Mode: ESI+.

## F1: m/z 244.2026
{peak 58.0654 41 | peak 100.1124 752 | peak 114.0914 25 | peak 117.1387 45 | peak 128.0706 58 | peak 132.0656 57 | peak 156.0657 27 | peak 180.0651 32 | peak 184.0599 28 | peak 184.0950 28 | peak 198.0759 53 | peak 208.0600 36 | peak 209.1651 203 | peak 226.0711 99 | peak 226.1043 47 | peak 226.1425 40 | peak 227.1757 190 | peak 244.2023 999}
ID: Ion C12H26N3O2+, likely [M+H]+ of C12H25N3O2; structure open. (p = 0.91). Eluted at 131 s.

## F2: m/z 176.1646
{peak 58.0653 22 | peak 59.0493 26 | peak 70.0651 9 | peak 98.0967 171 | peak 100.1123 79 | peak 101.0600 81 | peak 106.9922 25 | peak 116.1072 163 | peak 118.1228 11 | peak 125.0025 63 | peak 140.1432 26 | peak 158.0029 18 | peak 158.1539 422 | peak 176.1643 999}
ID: Peaks explained: 158.1539 C9H20NO+, 116.1072 C6H14NO+, 98.0967 C6H12N+. Ion C9H22NO2+, likely [M+H]+ of C9H21NO2; structure open. (p = 0.99). Eluted at 81 s.
Ranked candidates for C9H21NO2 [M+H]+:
  1-[2-hydroxypropyl(propyl)amino]propan-2-ol, CCCN(CC(C)O)CC(C)O, p=13%
  not listed, p=87%

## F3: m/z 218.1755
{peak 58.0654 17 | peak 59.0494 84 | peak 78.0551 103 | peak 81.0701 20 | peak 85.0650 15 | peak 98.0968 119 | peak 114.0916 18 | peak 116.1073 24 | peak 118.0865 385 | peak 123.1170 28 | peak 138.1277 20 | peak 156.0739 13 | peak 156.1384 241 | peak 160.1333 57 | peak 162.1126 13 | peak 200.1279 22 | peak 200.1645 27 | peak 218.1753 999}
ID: Fragments: 156.1384 C9H18NO+, 118.0865 C5H12NO2+, 98.0968 C6H12N+. Composition C11H24NO3+; not identified further. (p = 1.00). Eluted at 73 s.

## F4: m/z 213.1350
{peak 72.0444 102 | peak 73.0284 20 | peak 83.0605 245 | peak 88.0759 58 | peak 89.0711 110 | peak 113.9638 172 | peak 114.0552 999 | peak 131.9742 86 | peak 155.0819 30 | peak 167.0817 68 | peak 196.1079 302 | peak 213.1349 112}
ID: Fragment formulas: 196.1079 C9H14N3O2+, 167.0817 C8H11N2O2+, 114.0552 C5H8NO2+, 89.0711 C3H9N2O+, 83.0605 C4H7N2+, 72.0444 C3H6NO+. Ion C9H17N4O2+, likely [M+H]+ of C9H16N4O2; structure open. Likely class: Carboxylic acids and derivatives. (p = 0.97). Eluted at 51 s.
Ranked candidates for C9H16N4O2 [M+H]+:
  N#CCCNCCC(=O)NCCC(N)=O (in silico), p=17%
  not listed, p=83%

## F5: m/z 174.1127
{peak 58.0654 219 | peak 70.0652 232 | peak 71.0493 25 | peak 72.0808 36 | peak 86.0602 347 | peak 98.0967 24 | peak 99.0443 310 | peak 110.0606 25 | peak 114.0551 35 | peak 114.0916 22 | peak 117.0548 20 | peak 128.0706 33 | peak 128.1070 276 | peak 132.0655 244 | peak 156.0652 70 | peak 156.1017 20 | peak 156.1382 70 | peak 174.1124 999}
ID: Fragments: 128.1070 C7H14NO+, 99.0443 C5H7O2+, 86.0602 C4H8NO+. Ion C8H16NO3+, likely [M+H]+ of C8H15NO3; structure open. (p = 0.78). Eluted at 114 s.

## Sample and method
Source given for the study: Cyanobacteria
Instrument: Q Exactive
Study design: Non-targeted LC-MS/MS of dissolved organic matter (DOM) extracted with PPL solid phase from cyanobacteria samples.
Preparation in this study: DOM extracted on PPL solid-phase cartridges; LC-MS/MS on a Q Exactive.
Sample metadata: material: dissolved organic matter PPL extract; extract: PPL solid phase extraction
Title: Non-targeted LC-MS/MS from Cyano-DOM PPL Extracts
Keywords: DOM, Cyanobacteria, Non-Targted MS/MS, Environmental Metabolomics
